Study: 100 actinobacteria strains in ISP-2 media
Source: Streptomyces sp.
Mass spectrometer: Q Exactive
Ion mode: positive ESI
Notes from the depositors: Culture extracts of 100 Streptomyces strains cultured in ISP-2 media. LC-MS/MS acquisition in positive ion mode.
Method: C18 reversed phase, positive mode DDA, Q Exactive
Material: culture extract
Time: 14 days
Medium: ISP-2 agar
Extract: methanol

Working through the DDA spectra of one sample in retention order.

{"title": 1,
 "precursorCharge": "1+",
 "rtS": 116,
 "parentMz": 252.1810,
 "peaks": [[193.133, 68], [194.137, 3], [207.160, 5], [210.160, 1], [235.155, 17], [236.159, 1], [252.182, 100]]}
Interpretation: C12H22N5O+; most likely C12H21N5O as [M+H]+. No structure assigned.
Ranked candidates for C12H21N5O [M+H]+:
  Arglecin, CC(C)Cc1ncc(CCCNC(=N)N)[nH]c1=O 0.21
  CC(C)C1C(=O)C(CCCNC(=N)N)=NC=C1N 0.08
  C=C1NC(CCCN=C(N)N)C(=O)N2CCCC12 (in silico) 0.03
  none of these 0.68
Assigned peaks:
  193.133 = C11H17N2O+ (loss of CH5N3)
  207.160 = C11H19N4+ (loss of CH3NO)
  235.155 = C12H19N4O+ (loss of NH3)
  252.182 = precursor

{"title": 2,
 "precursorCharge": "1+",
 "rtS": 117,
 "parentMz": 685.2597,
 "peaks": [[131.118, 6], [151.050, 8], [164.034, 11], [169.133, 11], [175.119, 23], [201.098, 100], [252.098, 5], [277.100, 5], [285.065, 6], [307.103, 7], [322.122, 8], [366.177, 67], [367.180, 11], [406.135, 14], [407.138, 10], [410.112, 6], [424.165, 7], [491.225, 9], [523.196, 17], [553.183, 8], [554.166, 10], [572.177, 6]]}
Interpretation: Not annotated.

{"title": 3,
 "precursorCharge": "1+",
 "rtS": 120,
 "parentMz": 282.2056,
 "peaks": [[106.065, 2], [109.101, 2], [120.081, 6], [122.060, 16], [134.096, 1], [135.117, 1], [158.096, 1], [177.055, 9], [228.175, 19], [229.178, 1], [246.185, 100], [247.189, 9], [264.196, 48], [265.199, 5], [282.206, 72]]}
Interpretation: C16H28NO3+; most likely C16H27NO3 as [M+H]+. No structure assigned.
Assigned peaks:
  120.081 = C8H10N+
  122.060 = C7H8NO+
  228.175 = C16H22N+ (loss of 3 H2O)
  246.185 = C16H24NO+ (loss of 2 H2O)
  264.196 = C16H26NO2+ (loss of H2O)
  282.206 = precursor

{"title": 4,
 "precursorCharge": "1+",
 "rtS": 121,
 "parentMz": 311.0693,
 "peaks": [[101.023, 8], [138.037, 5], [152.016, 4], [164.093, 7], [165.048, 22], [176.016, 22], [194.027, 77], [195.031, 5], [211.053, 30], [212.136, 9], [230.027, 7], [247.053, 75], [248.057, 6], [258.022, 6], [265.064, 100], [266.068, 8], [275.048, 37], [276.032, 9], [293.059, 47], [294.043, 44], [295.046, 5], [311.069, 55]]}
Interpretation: C13H15N2O5S+; most likely C13H14N2O5S as [M+H]+. No structure assigned.
Assigned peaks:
  101.023 = C4H5O3+
  138.037 = C7H8NS+
  152.016 = C7H6NOS+
  165.048 = C8H9N2S+
  176.016 = C9H6NOS+
  194.027 = C9H8NO2S+
  211.053 = C9H11N2O2S+
  230.027 = C12H8NO2S+ (loss of CH7NO3)
  247.053 = C12H11N2O2S+ (loss of CH2O2 + H2O)
  258.022 = C13H8NO3S+ (loss of 2 H2O + NH3)
  265.064 = C12H13N2O3S+ (loss of CH2O2)
  275.048 = C13H11N2O3S+ (loss of 2 H2O)
  276.032 = C13H10NO4S+ (loss of H2O + NH3)
  293.059 = C13H13N2O4S+ (loss of H2O)
  294.043 = C13H12NO5S+ (loss of NH3)
  311.069 = precursor

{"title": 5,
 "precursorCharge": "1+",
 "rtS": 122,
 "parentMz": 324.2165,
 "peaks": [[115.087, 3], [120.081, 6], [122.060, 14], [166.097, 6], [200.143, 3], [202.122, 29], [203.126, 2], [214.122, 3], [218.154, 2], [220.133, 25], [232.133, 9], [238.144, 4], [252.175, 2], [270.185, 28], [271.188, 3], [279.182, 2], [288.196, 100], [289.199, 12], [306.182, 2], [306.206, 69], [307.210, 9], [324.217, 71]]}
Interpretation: Ion formula C18H30NO4+; adduct and structure open.
Assigned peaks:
  120.081 = C8H10N+
  122.060 = C7H8NO+
  220.133 = C13H18NO2+
  238.144 = C13H20NO3+ (loss of C5H10O)
  270.185 = C18H24NO+ (loss of 3 H2O)
  288.196 = C18H26NO2+ (loss of 2 H2O)
  306.206 = C18H28NO3+ (loss of H2O)
  324.217 = precursor

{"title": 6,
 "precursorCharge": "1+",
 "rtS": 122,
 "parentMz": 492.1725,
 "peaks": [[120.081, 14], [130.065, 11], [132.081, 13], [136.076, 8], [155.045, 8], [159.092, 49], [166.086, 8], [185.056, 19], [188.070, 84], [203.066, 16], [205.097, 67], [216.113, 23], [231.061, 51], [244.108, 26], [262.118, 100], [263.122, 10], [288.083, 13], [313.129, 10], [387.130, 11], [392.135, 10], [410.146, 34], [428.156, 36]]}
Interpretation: C21H26N5O9+; most likely C21H25N5O9 as [M+H]+. No structure assigned. Class: Polypeptides.
Ranked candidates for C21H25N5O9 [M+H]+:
  NC(CC(=O)O)C(=O)NC(CC(=O)O)C(=O)NCC(=O)NC(Cc1c[nH]c2ccccc12)C(=O)O (in silico) 0.19
  O=CNC(CC(=O)O)C(=O)NC(CO)C(=O)NCC(=O)NC(Cc1c[nH]c2ccccc12)C(=O)O (in silico) 0.03
  none of these 0.78
Assigned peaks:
  120.081 = C8H10N+
  130.065 = C9H8N+
  132.081 = C9H10N+
  136.076 = C8H10NO+
  155.045 = C6H7N2O3+
  159.092 = C10H11N2+
  166.086 = C9H12NO2+
  185.056 = C7H9N2O4+
  188.070 = C11H10NO2+
  203.066 = C7H11N2O5+
  205.097 = C11H13N2O2+
  216.113 = C12H14N3O+
  231.061 = C8H11N2O6+
  244.108 = C13H14N3O2+
  262.118 = C13H16N3O3+
  288.083 = C10H14N3O7+
  387.130 = C18H19N4O6+
  428.156 = C20H22N5O6+ (loss of CH2O2 + H2O)

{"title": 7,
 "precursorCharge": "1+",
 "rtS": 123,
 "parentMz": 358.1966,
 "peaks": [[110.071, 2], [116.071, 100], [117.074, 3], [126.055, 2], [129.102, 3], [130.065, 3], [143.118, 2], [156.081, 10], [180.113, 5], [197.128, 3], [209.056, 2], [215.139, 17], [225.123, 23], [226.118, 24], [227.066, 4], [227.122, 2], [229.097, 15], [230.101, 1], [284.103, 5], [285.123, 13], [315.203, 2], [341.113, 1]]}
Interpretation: C16H28N3O6+; most likely C16H27N3O6 as [M+H]+. No structure assigned.
Ranked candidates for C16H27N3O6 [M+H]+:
  Glu-Ile-Pro, CCC(C)C(NC(=O)C(N)CCC(=O)O)C(=O)N1CCCC1C(=O)O 0.05
  Glu-Leu-Pro, CC(C)CC(NC(=O)C(N)CCC(=O)O)C(=O)N1CCCC1C(=O)O 0.05
  none of these 0.90
Assigned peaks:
  116.071 = C5H10NO2+
  156.081 = C11H10N+
  180.113 = C9H14N3O+
  215.139 = C10H19N2O3+
  225.123 = C11H17N2O3+
  226.118 = C10H16N3O3+
  229.097 = C13H13N2O2+

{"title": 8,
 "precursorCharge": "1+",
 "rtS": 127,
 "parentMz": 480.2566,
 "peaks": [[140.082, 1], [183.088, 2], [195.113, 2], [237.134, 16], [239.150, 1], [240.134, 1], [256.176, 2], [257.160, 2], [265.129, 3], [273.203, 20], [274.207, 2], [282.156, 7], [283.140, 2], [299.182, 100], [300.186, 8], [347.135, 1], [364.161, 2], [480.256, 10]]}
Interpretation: No annotation.
